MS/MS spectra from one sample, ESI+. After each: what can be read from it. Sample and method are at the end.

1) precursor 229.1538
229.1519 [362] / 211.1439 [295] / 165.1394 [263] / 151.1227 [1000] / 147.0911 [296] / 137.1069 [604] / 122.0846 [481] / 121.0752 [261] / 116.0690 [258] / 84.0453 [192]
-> Likely formula C11H20N2O3 ([M+H]+, ion C11H21N2O3+). Retention 25 s.
Annotated peaks: 229.1519 precursor; 211.1439 C11H19N2O2+ (loss of H2O); 151.1227 C9H15N2+ (loss of C2H6O3); 147.0911 C9H11N2+ (loss of C2H10O3); 137.1069 C8H13N2+ (loss of C3H8O3); 121.0752 C7H9N2+; 116.0690 C5H10NO2+; 84.0453 C4H6NO+

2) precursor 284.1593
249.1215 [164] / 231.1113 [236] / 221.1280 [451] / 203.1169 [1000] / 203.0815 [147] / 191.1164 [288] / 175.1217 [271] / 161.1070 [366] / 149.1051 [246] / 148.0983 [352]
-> Ion formula C13H22N3O4+; adduct and structure open. Retention 41 s.
Annotated peaks: 249.1215 C13H17N2O3+ (loss of H2O + NH3); 231.1113 C13H15N2O2+ (loss of 2 H2O + NH3); 221.1280 C12H17N2O2+ (loss of CH5NO2); 203.1169 C12H15N2O+ (loss of CH7NO3); 203.0815 C11H11N2O2+ (loss of C2H11NO2); 191.1164 C11H15N2O+ (loss of C2H7NO3); 175.1217 C11H15N2+; 161.1070 C10H13N2+; 149.1051 C9H13N2+

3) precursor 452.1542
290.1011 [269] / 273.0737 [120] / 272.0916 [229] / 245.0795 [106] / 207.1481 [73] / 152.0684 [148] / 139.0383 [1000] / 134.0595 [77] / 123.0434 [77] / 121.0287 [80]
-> Ion formula C21H26NO10+; adduct and structure open. Likely class: Flavonoids. Retention 65 s.
Annotated peaks: 290.1011 C15H16NO5+; 273.0737 C15H13O5+; 272.0916 C15H14NO4+; 245.0795 C14H13O4+; 152.0684 C8H10NO2+; 139.0383 C7H7O3+; 134.0595 C8H8NO+; 123.0434 C7H7O2+; 121.0287 C7H5O2+

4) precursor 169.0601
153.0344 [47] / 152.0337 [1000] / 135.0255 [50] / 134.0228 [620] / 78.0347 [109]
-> Ion formula C7H9N2O3+; adduct and structure open. Retention 67 s.
Annotated peaks: 152.0337 C7H6NO3+ (loss of NH3); 134.0228 C7H4NO2+ (loss of H2O + NH3); 78.0347 C5H4N+ (loss of C2H5NO3)
Ranked candidates for C7H8N2O3 [M+H]+: 3-hydrazinyl-4-hydroxybenzoic acid, NNc1cc(C(=O)O)ccc1O (16%); 5-hydrazinyl-2-hydroxybenzoic acid, NNc1ccc(O)c(C(=O)O)c1 (5%); NNc1c(O)cccc1C(=O)O (in silico) (4%); 3-hydrazinyl-2-hydroxybenzoic acid, NNc1cccc(C(=O)O)c1O (4%); other (71%)

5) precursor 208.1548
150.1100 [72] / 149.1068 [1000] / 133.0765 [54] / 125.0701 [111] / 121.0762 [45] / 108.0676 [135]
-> Likely formula C10H17N5 ([M+H]+, ion C10H18N5+). Retention 68 s.
Annotated peaks: 149.1068 C9H13N2+ (loss of CH5N3); 133.0765 C8H9N2+ (loss of C2H9N3); 121.0762 C7H9N2+ (loss of C3H9N3)

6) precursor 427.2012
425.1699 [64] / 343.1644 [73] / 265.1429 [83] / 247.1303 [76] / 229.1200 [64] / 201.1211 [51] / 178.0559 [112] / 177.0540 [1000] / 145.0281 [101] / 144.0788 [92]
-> Likely formula C20H30N2O8 ([M+H]+, ion C20H31N2O8+). Likely class: Cinnamic acids and derivatives. Retention 114 s.
Annotated peaks: 343.1644 C19H23N2O4+ (loss of CH8O4); 265.1429 C15H21O4+; 247.1303 C15H19O3+; 229.1200 C15H17O2+; 201.1211 C9H17N2O3+; 177.0540 C10H9O3+; 145.0281 C9H5O2+; 144.0788 C10H10N+
Ranked candidates for C20H30N2O8 [M+H]+: COc1cc(C=CC(=O)NCCCCNCC(=O)C(O)C(O)C(O)CO)ccc1O (in silico) (21%); other (79%)

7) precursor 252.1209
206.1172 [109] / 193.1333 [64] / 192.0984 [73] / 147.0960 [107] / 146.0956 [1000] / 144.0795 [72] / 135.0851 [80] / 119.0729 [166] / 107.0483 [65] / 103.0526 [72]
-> Likely formula C13H17NO4 ([M+H]+, ion C13H18NO4+). Likely class: Carboxylic acids and derivatives. Retention 116 s.
Annotated peaks: 206.1172 C12H16NO2+ (loss of CH2O2); 146.0956 C10H12N+; 144.0795 C10H10N+; 107.0483 C7H7O+; 103.0526 C8H7+
Ranked candidates for C13H17NO4 [M+H]+: 1-methyl hydrogen 3-phenyl-2(s),2'(s)-iminodipropionate, COC(=O)C(Cc1ccccc1)NC(C)C(=O)O (24%); other (76%)

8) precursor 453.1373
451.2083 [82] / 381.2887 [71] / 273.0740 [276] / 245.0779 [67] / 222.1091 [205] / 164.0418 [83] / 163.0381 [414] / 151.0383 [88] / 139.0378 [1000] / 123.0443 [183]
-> Likely formula C21H24O11 ([M+H]+, ion C21H25O11+). Likely class: Flavonoids. Retention 132 s.
Annotated peaks: 273.0740 C15H13O5+; 245.0779 C14H13O4+; 163.0381 C9H7O3+; 151.0383 C8H7O3+; 139.0378 C7H7O3+; 123.0443 C7H7O2+

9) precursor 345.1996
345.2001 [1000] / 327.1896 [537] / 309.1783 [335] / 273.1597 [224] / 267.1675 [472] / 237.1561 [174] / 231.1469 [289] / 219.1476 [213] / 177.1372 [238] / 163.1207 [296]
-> Likely formula C16H28N2O6 ([M+H]+, ion C16H29N2O6+). Likely class: Diazines. Retention 139 s.
Annotated peaks: 327.1896 C16H27N2O5+ (loss of H2O); 309.1783 C16H25N2O4+ (loss of 2 H2O); 273.1597 C16H21N2O2+ (loss of H8O4); 267.1675 C14H23N2O3+ (loss of C2H6O3); 231.1469 C14H19N2O+; 219.1476 C13H19N2O+; 177.1372 C11H17N2+; 163.1207 C10H15N2+

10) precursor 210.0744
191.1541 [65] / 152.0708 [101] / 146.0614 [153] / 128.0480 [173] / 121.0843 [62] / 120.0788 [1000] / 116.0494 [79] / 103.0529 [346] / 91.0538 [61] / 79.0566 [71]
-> Likely formula C10H11NO4 ([M+H]+, ion C10H12NO4+). Likely class: Carboxylic acids and derivatives. Retention 157 s.
Annotated peaks: 152.0708 C8H10NO2+ (loss of C2H2O2); 128.0480 C9H6N+ (loss of CH6O4); 120.0788 C8H10N+ (loss of C2H2O4); 116.0494 C8H6N+ (loss of C2H6O4); 103.0529 C8H7+; 91.0538 C7H7+
Ranked candidates for C10H11NO4 [M+H]+: 2-(carboxyamino)-3-phenylpropanoic acid, O=C(O)NC(Cc1ccccc1)C(=O)O (10%); other (90%)

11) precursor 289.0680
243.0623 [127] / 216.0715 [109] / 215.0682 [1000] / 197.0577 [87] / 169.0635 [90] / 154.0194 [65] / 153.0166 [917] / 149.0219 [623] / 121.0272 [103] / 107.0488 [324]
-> Likely formula C15H12O6 ([M+H]+, ion C15H13O6+). Retention 168 s.
Annotated peaks: 243.0623 C14H11O4+ (loss of CH2O2); 215.0682 C13H11O3+ (loss of C2H2O3); 197.0577 C13H9O2+ (loss of C2H4O4); 169.0635 C12H9O+; 153.0166 C7H5O4+; 149.0219 C8H5O3+; 121.0272 C7H5O2+; 107.0488 C7H7O+
Ranked candidates for C15H12O6 [M+H]+: Dihydrokaempferol, O=C1c2c(O)cc(O)cc2OC(c2ccc(O)cc2)C1O (23%); 2-hydroxy-2,3-dihydrogenistein, O=C1c2c(O)cc(O)cc2OC(O)C1c1ccc(O)cc1 (4%); other (73%)

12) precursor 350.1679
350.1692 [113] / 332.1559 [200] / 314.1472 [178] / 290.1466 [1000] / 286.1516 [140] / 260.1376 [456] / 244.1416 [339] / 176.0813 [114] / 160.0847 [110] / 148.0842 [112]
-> Likely formula C17H23N3O5 ([M+H]+, ion C17H24N3O5+). Retention 171 s.
Annotated peaks: 350.1692 precursor; 332.1559 C17H22N3O4+ (loss of H2O); 314.1472 C17H20N3O3+ (loss of 2 H2O); 290.1466 C15H20N3O3+ (loss of C2H4O2); 286.1516 C16H20N3O2+ (loss of CH2O2 + H2O); 260.1376 C14H18N3O2+ (loss of C3H6O3); 244.1416 C14H18N3O+; 176.0813 C9H10N3O+; 160.0847 C9H10N3+

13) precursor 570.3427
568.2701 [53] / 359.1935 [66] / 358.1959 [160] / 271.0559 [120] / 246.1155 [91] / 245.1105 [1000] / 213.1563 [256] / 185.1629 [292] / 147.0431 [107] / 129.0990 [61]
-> Likely formula C27H47N5O8 ([M+H]+, ion C27H48N5O8+). Likely class: Polypeptides. Retention 200 s.
Annotated peaks: 359.1935 C15H27N4O6+; 358.1959 C16H28N3O6+; 185.1629 C10H21N2O+; 147.0431 C9H7O2+

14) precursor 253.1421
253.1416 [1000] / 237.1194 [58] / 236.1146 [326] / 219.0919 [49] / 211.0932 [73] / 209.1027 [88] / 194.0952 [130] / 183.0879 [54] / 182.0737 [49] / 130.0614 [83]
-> Likely formula C15H16N4 ([M+H]+, ion C15H17N4+). Retention 214 s.
Annotated peaks: 253.1416 precursor; 236.1146 C15H14N3+ (loss of NH3); 194.0952 C14H12N+ (loss of CH5N3)

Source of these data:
Sample origin: Solanum tuberosum
Acquired on: maXis
Preparation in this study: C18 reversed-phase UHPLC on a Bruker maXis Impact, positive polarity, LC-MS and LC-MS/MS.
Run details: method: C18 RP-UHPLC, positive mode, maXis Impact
Project: Food potato 2018
Keywords: Food, potato
